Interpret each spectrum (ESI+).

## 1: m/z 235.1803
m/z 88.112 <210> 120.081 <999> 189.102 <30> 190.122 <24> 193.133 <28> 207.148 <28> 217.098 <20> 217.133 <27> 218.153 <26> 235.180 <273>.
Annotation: Ion C14H23N2O+, likely [M+H]+ of C14H22N2O; structure open. Retention 2.7 min.
Peaks:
- m/z 88.112 C5H14N+ (C9H9NO lost)
- m/z 120.081 C8H10N+ (C6H13NO lost)
- m/z 235.180 precursor

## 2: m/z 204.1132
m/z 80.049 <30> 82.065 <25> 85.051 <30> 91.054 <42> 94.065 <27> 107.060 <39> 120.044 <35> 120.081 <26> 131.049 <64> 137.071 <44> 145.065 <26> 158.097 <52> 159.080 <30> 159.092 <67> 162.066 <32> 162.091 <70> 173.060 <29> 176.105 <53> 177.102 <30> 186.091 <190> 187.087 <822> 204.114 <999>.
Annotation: Ion C11H14N3O+, likely [M+H]+ of C11H13N3O; structure open. Retention 2.7 min.
Peaks:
- m/z 91.054 C7H7+ (C4H7N3O lost)
- m/z 107.060 C6H7N2+ (C5H7NO lost)
- m/z 120.044 C7H6NO+ (C4H8N2 lost)
- m/z 131.049 C9H7O+ (C2H7N3 lost)
- m/z 137.071 C7H9N2O+ (C4H5N lost)
- m/z 159.092 C10H11N2+ (CH3NO lost)
- m/z 162.091 C10H12NO+ (CH2N2 lost)
- m/z 187.087 C11H11N2O+ (NH3 lost)
- m/z 204.114 precursor

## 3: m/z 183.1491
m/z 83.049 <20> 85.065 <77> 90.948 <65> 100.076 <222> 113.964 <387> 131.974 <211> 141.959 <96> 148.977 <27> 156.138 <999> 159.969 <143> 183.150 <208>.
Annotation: Ion C10H19N2O+, likely [M+H]+ of C10H18N2O; structure open. Retention 2.7 min.
Peaks:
- m/z 85.065 C5H9O+ (C5H10N2 lost)
- m/z 100.076 C5H10NO+ (C5H9N lost)
- m/z 156.138 C9H18NO+ (HCN lost)
- m/z 183.150 precursor

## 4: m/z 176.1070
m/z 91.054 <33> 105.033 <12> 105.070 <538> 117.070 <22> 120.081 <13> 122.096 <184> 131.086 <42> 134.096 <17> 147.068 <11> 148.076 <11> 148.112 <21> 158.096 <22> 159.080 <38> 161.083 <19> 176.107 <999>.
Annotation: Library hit: C3 1 N-Acyl 2-phenylethylamine; C11H13NO; [M+H]+; C=CC(=O)NCCc1ccccc1. Retention 2.8 min.
Peaks:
- m/z 91.054 C7H7+ benzyl/tropylium
- m/z 105.070 C8H9+ (C3H5NO lost)
- m/z 117.070 C9H9+ (C2H5NO lost)
- m/z 120.081 C8H10N+ (C3H4O lost)
- m/z 122.096 C8H12N+ (C3H2O lost)
- m/z 131.086 C10H11+ (CH3NO lost)
- m/z 134.096 C9H12N+ (C2H2O lost)
- m/z 148.076 C9H10NO+ (C2H4 lost)
- m/z 148.112 C10H14N+ (CO lost)
- m/z 158.096 C11H12N+ (H2O lost)
- m/z 159.080 C11H11O+ (NH3 lost)
- m/z 176.107 precursor

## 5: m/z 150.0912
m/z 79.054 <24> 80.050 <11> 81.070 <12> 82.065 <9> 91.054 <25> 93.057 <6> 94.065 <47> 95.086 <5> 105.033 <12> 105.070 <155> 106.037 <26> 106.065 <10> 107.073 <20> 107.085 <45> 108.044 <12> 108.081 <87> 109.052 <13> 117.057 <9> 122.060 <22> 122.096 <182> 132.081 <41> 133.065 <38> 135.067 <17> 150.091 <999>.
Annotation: Ion formula C9H12NO+; adduct and structure open. Retention 2.8 min.
Peaks:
- m/z 79.054 C6H7+ (C3H5NO lost)
- m/z 80.050 C5H6N+ (C4H6O lost)
- m/z 81.070 C6H9+ (C3H3NO lost)
- m/z 82.065 C5H8N+ (C4H4O lost)
- m/z 91.054 C7H7+ (C2H5NO lost)
- m/z 94.065 C6H8N+ (C3H4O lost)
- m/z 105.033 C7H5O+ (C2H7N lost)
- m/z 105.070 C8H9+ (CH3NO lost)
- m/z 106.065 C7H8N+ (C2H4O lost)
- m/z 107.085 C8H11+ (HNCO lost)
- m/z 108.044 C6H6NO+ (C3H6 lost)
- m/z 108.081 C7H10N+ (C2H2O lost)
- m/z 122.060 C7H8NO+ (C2H4 lost)
- m/z 122.096 C8H12N+ (CO lost)
- m/z 132.081 C9H10N+ (H2O lost)
- m/z 133.065 C9H9O+ (NH3 lost)
- m/z 150.091 precursor

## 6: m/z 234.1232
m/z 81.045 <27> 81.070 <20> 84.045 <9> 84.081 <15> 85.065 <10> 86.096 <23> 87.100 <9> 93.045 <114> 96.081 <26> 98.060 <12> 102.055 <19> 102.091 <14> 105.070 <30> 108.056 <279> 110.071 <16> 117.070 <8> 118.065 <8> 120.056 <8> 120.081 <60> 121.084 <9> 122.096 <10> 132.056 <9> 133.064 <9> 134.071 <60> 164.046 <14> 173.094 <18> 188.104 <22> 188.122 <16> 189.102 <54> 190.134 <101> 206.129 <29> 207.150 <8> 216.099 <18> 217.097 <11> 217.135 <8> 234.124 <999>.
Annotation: Ion formula C12H16N3O2+; adduct and structure open. Retention 2.8 min.
Peaks:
- m/z 81.045 C4H5N2+ (C8H11NO2 lost)
- m/z 81.070 C6H9+ (C6H7N3O2 lost)
- m/z 84.081 C5H10N+ (C7H6N2O2 lost)
- m/z 86.096 C5H12N+ (C7H4N2O2 lost)
- m/z 93.045 C5H5N2+ (C7H11NO2 lost)
- m/z 96.081 C6H10N+ (C6H6N2O2 lost)
- m/z 98.060 C5H8NO+ (C7H8N2O lost)
- m/z 102.055 C4H8NO2+ (C8H8N2 lost)
- m/z 102.091 C5H12NO+ (C7H4N2O lost)
- m/z 105.070 C8H9+ (C4H7N3O2 lost)
- m/z 108.056 C5H6N3+ (C7H10O2 lost)
- m/z 110.071 C5H8N3+ (C7H8O2 lost)
- m/z 120.081 C8H10N+ (C4H6N2O2 lost)
- m/z 134.071 C7H8N3+ (C5H8O2 lost)
- m/z 164.046 C7H6N3O2+ (C5H10 lost)
- m/z 189.102 C11H13N2O+ (CH3NO lost)
- m/z 190.134 C11H16N3+ (CO2 lost)
- m/z 206.129 C11H16N3O+ (CO lost)
- m/z 217.097 C12H13N2O2+ (NH3 lost)
- m/z 234.124 precursor

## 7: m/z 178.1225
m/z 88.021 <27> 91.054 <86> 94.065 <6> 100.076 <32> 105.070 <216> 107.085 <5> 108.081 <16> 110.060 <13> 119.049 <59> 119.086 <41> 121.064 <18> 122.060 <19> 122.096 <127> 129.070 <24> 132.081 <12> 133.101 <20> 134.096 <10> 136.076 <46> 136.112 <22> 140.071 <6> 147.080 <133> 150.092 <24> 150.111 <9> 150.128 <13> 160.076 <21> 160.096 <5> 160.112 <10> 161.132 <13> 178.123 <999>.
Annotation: Ion C11H16NO+, likely [M+H]+ of C11H15NO; structure open. Retention 2.8 min.
Peaks:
- m/z 91.054 C7H7+ (C4H9NO lost)
- m/z 100.076 C5H10NO+ (C6H6 lost)
- m/z 105.070 C8H9+ (C3H7NO lost)
- m/z 108.081 C7H10N+ (C4H6O lost)
- m/z 110.060 C6H8NO+ (C5H8 lost)
- m/z 119.049 C8H7O+ (C3H9N lost)
- m/z 119.086 C9H11+ (C2H5NO lost)
- m/z 121.064 C8H9O+ (C3H7N lost)
- m/z 122.060 C7H8NO+ (C4H8 lost)
- m/z 122.096 C8H12N+ (C3H4O lost)
- m/z 129.070 C10H9+ (CH7NO lost)
- m/z 132.081 C9H10N+ (C2H6O lost)
- m/z 133.101 C10H13+ (CH3NO lost)
- m/z 134.096 C9H12N+ (C2H4O lost)
- m/z 136.076 C8H10NO+ (C3H6 lost)
- m/z 136.112 C9H14N+ (C2H2O lost)
- m/z 147.080 C10H11O+ (CH5N lost)
- m/z 150.092 C9H12NO+ (C2H4 lost)
- m/z 150.128 C10H16N+ (CO lost)
- m/z 160.112 C11H14N+ (H2O lost)
- m/z 178.123 precursor

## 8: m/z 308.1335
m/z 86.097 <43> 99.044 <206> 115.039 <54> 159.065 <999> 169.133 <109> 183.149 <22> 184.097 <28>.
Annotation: Ion C12H22NO8+, likely [M+NH4]+ of C12H18O8; structure open. Retention 2.8 min.
Peaks:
- m/z 99.044 C5H7O2+
- m/z 115.039 C5H7O3+ (C7H15NO5 lost)
- m/z 159.065 C7H11O4+ (C5H11NO4 lost)
Possible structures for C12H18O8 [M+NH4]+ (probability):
- 2,3-diacetyloxypropyl 2-acetyloxypropanoate, CC(=O)OCC(COC(=O)C(C)OC(C)=O)OC(C)=O (11%)
- 2-(3-acetyloxypropanoyloxy)ethyl 3-acetyloxypropanoate, CC(=O)OCCC(=O)OCCOC(=O)CCOC(C)=O (8%)
- CC(=O)OCC(COC(C)=O)OC(=O)C(C)OC(C)=O (in silico) (3%)
- 5-(1,3-diacetyloxypropan-2-yloxy)-5-oxopentanoic acid, CC(=O)OCC(COC(C)=O)OC(=O)CCCC(=O)O (3%)
- not listed (75%)

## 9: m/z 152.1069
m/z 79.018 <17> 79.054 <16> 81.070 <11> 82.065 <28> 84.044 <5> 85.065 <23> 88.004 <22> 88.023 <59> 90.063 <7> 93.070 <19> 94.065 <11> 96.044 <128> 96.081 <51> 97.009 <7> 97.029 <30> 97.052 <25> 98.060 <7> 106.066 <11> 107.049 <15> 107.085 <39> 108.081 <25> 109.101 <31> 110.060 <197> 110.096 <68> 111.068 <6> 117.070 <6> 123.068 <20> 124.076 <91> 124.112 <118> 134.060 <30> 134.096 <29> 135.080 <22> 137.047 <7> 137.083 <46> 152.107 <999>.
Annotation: Ion formula C9H14NO+; adduct and structure open. Retention 2.8 min.
Peaks:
- m/z 79.018 C5H3O+ (C4H11N lost)
- m/z 79.054 C6H7+ (C3H7NO lost)
- m/z 81.070 C6H9+ (C3H5NO lost)
- m/z 82.065 C5H8N+ (C4H6O lost)
- m/z 85.065 C5H9O+ (C4H5N lost)
- m/z 93.070 C7H9+ (C2H5NO lost)
- m/z 94.065 C6H8N+ (C3H6O lost)
- m/z 96.044 C5H6NO+ (C4H8 lost)
- m/z 96.081 C6H10N+ (C3H4O lost)
- m/z 106.066 C7H8N+ (C2H6O lost)
- m/z 107.049 C7H7O+ (C2H7N lost)
- m/z 107.085 C8H11+ (CH3NO lost)
- m/z 108.081 C7H10N+ (C2H4O lost)
- m/z 109.101 C8H13+ (HNCO lost)
- m/z 110.060 C6H8NO+ (C3H6 lost)
- m/z 110.096 C7H12N+ (C2H2O lost)
- m/z 123.068 C7H9NO+•
- m/z 124.076 C7H10NO+ (C2H4 lost)
- m/z 124.112 C8H14N+ (CO lost)
- m/z 134.096 C9H12N+ (H2O lost)
- m/z 135.080 C9H11O+ (NH3 lost)
- m/z 137.083 C8H11NO+•
- m/z 152.107 precursor

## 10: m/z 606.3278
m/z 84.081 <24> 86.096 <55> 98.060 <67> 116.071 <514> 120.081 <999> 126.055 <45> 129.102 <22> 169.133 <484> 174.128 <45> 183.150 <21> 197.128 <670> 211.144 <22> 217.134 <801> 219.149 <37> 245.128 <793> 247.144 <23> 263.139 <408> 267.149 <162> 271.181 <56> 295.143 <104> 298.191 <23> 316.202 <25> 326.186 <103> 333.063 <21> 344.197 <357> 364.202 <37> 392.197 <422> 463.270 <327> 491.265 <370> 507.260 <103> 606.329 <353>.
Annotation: Ion C33H44N5O6+, likely [M+H]+ of C33H43N5O6; structure open. Likely class: Polypeptides. Retention 2.9 min.
Peaks:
- m/z 86.096 C5H12N+
- m/z 98.060 C5H8NO+
- m/z 116.071 C5H10NO2+
- m/z 120.081 C8H10N+
- m/z 126.055 C6H8NO2+
- m/z 169.133 C9H17N2O+
- m/z 174.128 C12H16N+
- m/z 197.128 C10H17N2O2+
- m/z 217.134 C13H17N2O+
- m/z 245.128 C14H17N2O2+
- m/z 263.139 C14H19N2O3+
- m/z 267.149 C17H19N2O+
- m/z 271.181 C17H23N2O+
- m/z 295.143 C18H19N2O2+
- m/z 326.186 C19H24N3O2+
- m/z 344.197 C19H26N3O3+
- m/z 392.197 C23H26N3O3+
- m/z 463.270 C27H35N4O3+ (C6H9NO3 lost)
- m/z 491.265 C28H35N4O4+ (C5H9NO2 lost)
- m/z 507.260 C28H35N4O5+ (C5H9NO lost)
- m/z 606.329 precursor
Possible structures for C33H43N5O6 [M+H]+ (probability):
- CC(C)C(N)C(=O)N1CCCC1C(=O)NC(Cc1ccccc1)C(=O)NC(Cc1ccccc1)C(=O)N1CCCC1C(=O)O (in silico) (22%)
- not listed (78%)

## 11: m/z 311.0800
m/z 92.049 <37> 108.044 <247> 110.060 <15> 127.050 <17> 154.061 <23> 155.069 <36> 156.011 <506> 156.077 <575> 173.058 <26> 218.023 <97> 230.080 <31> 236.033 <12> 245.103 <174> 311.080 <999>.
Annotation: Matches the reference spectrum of Sulfadimethoxine. Formula C12H14N4O4S, ion [M+H]+, structure Nc1ccc(S(=O)(=O)Nc2cc(OC)nc(OC)n2)cc1. Compound class: Benzenoids / Benzene and substituted derivatives. Retention 2.9 min.
Peaks:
- m/z 92.049 C6H6N+
- m/z 108.044 C6H6NO+
- m/z 110.060 C6H8NO+
- m/z 127.050 C5H7N2O2+ (C7H8N2O2S lost)
- m/z 154.061 C6H8N3O2+ (C6H7NO2S lost)
- m/z 156.011 C6H6NO2S+ (C6H9N3O2 lost)
- m/z 156.077 C6H10N3O2+ (C6H5NO2S lost)
- m/z 218.023 C6H8N3O4S+ (C6H7N lost)
- m/z 245.103 C12H13N4O2+ (H2O2S lost)
- m/z 311.080 precursor

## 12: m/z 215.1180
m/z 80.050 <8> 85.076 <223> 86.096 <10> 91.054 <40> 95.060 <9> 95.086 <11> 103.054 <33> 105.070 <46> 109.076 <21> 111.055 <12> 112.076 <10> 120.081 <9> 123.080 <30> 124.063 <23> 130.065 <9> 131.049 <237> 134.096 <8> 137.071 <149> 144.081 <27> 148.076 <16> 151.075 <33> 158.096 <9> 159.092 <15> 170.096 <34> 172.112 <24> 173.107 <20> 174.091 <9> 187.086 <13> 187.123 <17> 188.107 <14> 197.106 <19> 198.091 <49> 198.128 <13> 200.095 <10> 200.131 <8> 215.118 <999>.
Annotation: Ion formula C13H15N2O+; adduct and structure open. Retention 2.9 min.
Peaks:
- m/z 85.076 C4H9N2+ (C9H6O lost)
- m/z 91.054 C7H7+ (C6H8N2O lost)
- m/z 95.086 C7H11+ (C6H4N2O lost)
- m/z 103.054 C8H7+ (C5H8N2O lost)
- m/z 105.070 C8H9+ (C5H6N2O lost)
- m/z 109.076 C6H9N2+ (C7H6O lost)
- m/z 111.055 C5H7N2O+ (C8H8 lost)
- m/z 112.076 C6H10NO+ (C7H5N lost)
- m/z 123.080 C8H11O+ (C5H4N2 lost)
- m/z 131.049 C9H7O+ (C4H8N2 lost)
- m/z 137.071 C7H9N2O+ (C6H6 lost)
- m/z 144.081 C10H10N+ (C3H5NO lost)
- m/z 148.076 C9H10NO+ (C4H5N lost)
- m/z 159.092 C10H11N2+ (C3H4O lost)
- m/z 170.096 C12H12N+ (CH3NO lost)
- m/z 172.112 C12H14N+ (HNCO lost)
- m/z 173.107 C11H13N2+ (C2H2O lost)
- m/z 187.086 C11H11N2O+ (C2H4 lost)
- m/z 187.123 C12H15N2+ (CO lost)
- m/z 188.107 C12H14NO+ (HCN lost)
- m/z 198.091 C13H12NO+ (NH3 lost)
- m/z 215.118 precursor

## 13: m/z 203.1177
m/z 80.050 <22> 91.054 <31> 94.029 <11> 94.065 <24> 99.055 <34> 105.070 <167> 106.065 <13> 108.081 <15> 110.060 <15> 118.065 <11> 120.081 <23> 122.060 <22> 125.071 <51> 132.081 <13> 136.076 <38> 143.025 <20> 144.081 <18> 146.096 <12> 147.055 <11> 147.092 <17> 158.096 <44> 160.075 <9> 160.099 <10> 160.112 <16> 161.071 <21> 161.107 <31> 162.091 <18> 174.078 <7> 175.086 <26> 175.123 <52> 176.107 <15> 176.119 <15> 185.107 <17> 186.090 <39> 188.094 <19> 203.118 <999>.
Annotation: Ion formula C12H15N2O+; adduct and structure open. Retention 2.9 min.
Peaks:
- m/z 80.050 C5H6N+ (C7H9NO lost)
- m/z 91.054 C7H7+ (C5H8N2O lost)
- m/z 94.029 C5H4NO+ (C7H11N lost)
- m/z 94.065 C6H8N+ (C6H7NO lost)
- m/z 99.055 C4H7N2O+ (C8H8 lost)
- m/z 105.070 C8H9+ (C4H6N2O lost)
- m/z 106.065 C7H8N+ (C5H7NO lost)
- m/z 108.081 C7H10N+ (C5H5NO lost)
- m/z 110.060 C6H8NO+ (C6H7N lost)
- m/z 118.065 C8H8N+ (C4H7NO lost)
- m/z 120.081 C8H10N+ (C4H5NO lost)
- m/z 122.060 C7H8NO+ (C5H7N lost)
- m/z 125.071 C6H9N2O+ (C6H6 lost)
- m/z 132.081 C9H10N+ (C3H5NO lost)
- m/z 136.076 C8H10NO+ (C4H5N lost)
- m/z 144.081 C10H10N+ (C2H5NO lost)
- m/z 146.096 C10H12N+ (C2H3NO lost)
- m/z 147.055 C8H7N2O+ (C4H8 lost)
- m/z 147.092 C9H11N2+ (C3H4O lost)
- m/z 158.096 C11H12N+ (CH3NO lost)
- m/z 160.075 C10H10NO+ (C2H5N lost)
- m/z 160.112 C11H14N+ (HNCO lost)
- m/z 161.071 C9H9N2O+ (C3H6 lost)
- m/z 161.107 C10H13N2+ (C2H2O lost)
- m/z 162.091 C10H12NO+ (C2H3N lost)
- m/z 175.086 C10H11N2O+ (C2H4 lost)
- m/z 175.123 C11H15N2+ (CO lost)
- m/z 176.107 C11H14NO+ (HCN lost)
- m/z 185.107 C12H13N2+ (H2O lost)
- m/z 186.090 C12H12NO+ (NH3 lost)
- m/z 188.094 C11H12N2O+•
- m/z 203.118 precursor

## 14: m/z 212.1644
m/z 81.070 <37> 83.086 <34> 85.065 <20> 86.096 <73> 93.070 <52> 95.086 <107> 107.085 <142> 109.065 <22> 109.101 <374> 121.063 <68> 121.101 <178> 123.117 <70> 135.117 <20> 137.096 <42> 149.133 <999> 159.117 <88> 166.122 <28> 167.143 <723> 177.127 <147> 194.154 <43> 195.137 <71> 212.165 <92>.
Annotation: Ion formula C12H22NO2+; adduct and structure open. Retention 3.0 min.
Peaks:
- m/z 93.070 C7H9+ (C5H13NO2 lost)
- m/z 95.086 C7H11+ (C5H11NO2 lost)
- m/z 107.085 C8H11+ (C4H11NO2 lost)
- m/z 109.101 C8H13+ (C4H9NO2 lost)
- m/z 121.101 C9H13+ (C3H9NO2 lost)
- m/z 123.117 C9H15+ (C3H7NO2 lost)
- m/z 137.096 C9H13O+ (C3H9NO lost)
- m/z 149.133 C11H17+ (CH5NO2 lost)
- m/z 159.117 C12H15+ (2 H2O + NH3 lost)
- m/z 167.143 C11H19O+ (CH3NO lost)
- m/z 177.127 C12H17O+ (H2O + NH3 lost)
- m/z 194.154 C12H20NO+ (H2O lost)
- m/z 195.137 C12H19O2+ (NH3 lost)
- m/z 212.165 precursor

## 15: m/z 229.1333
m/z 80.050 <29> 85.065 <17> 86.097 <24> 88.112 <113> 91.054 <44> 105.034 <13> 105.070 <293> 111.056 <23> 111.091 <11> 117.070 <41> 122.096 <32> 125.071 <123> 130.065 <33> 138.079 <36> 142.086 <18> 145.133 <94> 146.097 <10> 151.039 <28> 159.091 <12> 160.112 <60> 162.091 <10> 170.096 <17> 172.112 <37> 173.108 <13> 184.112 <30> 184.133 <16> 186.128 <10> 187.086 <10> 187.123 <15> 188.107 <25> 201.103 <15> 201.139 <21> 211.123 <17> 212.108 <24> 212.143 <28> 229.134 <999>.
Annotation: Ion formula C14H17N2O+; adduct and structure open. Retention 3.0 min.
Peaks:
- m/z 80.050 C5H6N+ (C9H11NO lost)
- m/z 85.065 C5H9O+ (C9H8N2 lost)
- m/z 86.097 C5H12N+ (C9H5NO lost)
- m/z 91.054 C7H7+ (C7H10N2O lost)
- m/z 105.034 C7H5O+ (C7H12N2 lost)
- m/z 105.070 C8H9+ (C6H8N2O lost)
- m/z 111.056 C5H7N2O+ (C9H10 lost)
- m/z 117.070 C9H9+ (C5H8N2O lost)
- m/z 122.096 C8H12N+ (C6H5NO lost)
- m/z 125.071 C6H9N2O+ (C8H8 lost)
- m/z 130.065 C9H8N+ (C5H9NO lost)
- m/z 138.079 C7H10N2O+•
- m/z 159.091 C10H11N2+ (C4H6O lost)
- m/z 160.112 C11H14N+ (C3H3NO lost)
- m/z 170.096 C12H12N+ (C2H5NO lost)
- m/z 172.112 C12H14N+ (C2H3NO lost)
- m/z 173.108 C11H13N2+ (C3H4O lost)
- m/z 184.112 C13H14N+ (CH3NO lost)
- m/z 187.123 C12H15N2+ (C2H2O lost)
- m/z 188.107 C12H14NO+ (C2H3N lost)
- m/z 201.103 C12H13N2O+ (C2H4 lost)
- m/z 201.139 C13H17N2+ (CO lost)
- m/z 211.123 C14H15N2+ (H2O lost)
- m/z 212.108 C14H14NO+ (NH3 lost)
- m/z 229.134 precursor

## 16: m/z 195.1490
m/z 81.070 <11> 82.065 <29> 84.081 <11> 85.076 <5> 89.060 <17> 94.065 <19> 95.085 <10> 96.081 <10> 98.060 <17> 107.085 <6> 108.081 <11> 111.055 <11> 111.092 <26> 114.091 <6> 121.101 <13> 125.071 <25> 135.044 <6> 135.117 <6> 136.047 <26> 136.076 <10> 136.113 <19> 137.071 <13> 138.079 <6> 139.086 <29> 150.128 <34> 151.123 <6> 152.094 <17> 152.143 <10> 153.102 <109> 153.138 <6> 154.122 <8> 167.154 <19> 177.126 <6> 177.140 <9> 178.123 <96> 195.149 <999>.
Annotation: Ion formula C11H19N2O+; adduct and structure open. Retention 3.0 min.
Peaks:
- m/z 81.070 C6H9+ (C5H10N2O lost)
- m/z 82.065 C5H8N+ (C6H11NO lost)
- m/z 84.081 C5H10N+ (C6H9NO lost)
- m/z 85.076 C4H9N2+ (C7H10O lost)
- m/z 94.065 C6H8N+ (C5H11NO lost)
- m/z 95.085 C7H11+ (C4H8N2O lost)
- m/z 96.081 C6H10N+ (C5H9NO lost)
- m/z 98.060 C5H8NO+ (C6H11N lost)
- m/z 107.085 C8H11+ (C3H8N2O lost)
- m/z 108.081 C7H10N+ (C4H9NO lost)
- m/z 111.055 C5H7N2O+ (C6H12 lost)
- m/z 111.092 C6H11N2+ (C5H8O lost)
- m/z 114.091 C6H12NO+ (C5H7N lost)
- m/z 121.101 C9H13+ (C2H6N2O lost)
- m/z 125.071 C6H9N2O+ (C5H10 lost)
- m/z 135.117 C10H15+ (CH4N2O lost)
- m/z 136.076 C8H10NO+ (C3H9N lost)
- m/z 136.113 C9H14N+ (C2H5NO lost)
- m/z 137.071 C7H9N2O+ (C4H10 lost)
- m/z 139.086 C7H11N2O+ (C4H8 lost)
- m/z 150.128 C10H16N+ (CH3NO lost)
- m/z 151.123 C9H15N2+ (C2H4O lost)
- m/z 152.094 C8H12N2O+•
- m/z 152.143 C10H18N+ (HNCO lost)
- m/z 153.102 C8H13N2O+ (C3H6 lost)
- m/z 153.138 C9H17N2+ (C2H2O lost)
- m/z 154.122 C9H16NO+ (C2H3N lost)
- m/z 167.154 C10H19N2+ (CO lost)
- m/z 178.123 C11H16NO+ (NH3 lost)
- m/z 195.149 precursor

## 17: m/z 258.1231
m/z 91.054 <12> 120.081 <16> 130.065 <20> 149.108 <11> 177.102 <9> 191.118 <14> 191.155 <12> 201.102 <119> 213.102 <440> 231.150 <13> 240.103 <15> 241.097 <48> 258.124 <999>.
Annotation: Ion formula C14H16N3O2+; adduct and structure open. Retention 3.0 min.
Peaks:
- m/z 130.065 C9H8N+ (C5H8N2O2 lost)
- m/z 201.102 C12H13N2O+ (C2H3NO lost)
- m/z 213.102 C13H13N2O+ (CH3NO lost)
- m/z 241.097 C14H13N2O2+ (NH3 lost)
- m/z 258.124 precursor

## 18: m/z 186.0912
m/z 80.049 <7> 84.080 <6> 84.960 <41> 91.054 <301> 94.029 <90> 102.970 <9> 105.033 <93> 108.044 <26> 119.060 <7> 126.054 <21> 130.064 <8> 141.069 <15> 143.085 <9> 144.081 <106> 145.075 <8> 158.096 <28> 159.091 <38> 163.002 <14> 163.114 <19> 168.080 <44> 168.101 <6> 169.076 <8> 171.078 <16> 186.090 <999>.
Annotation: Ion formula C12H12NO+; adduct and structure open. Retention 3.1 min.
Peaks:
- m/z 91.054 C7H7+ (C5H5NO lost)
- m/z 94.029 C5H4NO+ (C7H8 lost)
- m/z 105.033 C7H5O+ (C5H7N lost)
- m/z 108.044 C6H6NO+ (C6H6 lost)
- m/z 141.069 C11H9+ (CH3NO lost)
- m/z 144.081 C10H10N+ (C2H2O lost)
- m/z 158.096 C11H12N+ (CO lost)
- m/z 168.080 C12H10N+ (H2O lost)
- m/z 186.090 precursor

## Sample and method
Sample origin: Homo sapiens
Instrument: Q Exactive
Study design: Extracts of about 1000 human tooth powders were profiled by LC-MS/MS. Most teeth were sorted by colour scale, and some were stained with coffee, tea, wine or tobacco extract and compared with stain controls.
Extract: methanol-water (1:1)
Method: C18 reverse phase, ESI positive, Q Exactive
Clinical group: no disease reported
Material: tooth powder
Project: phase2 1000 teeth
Keywords: Teeth, Stains
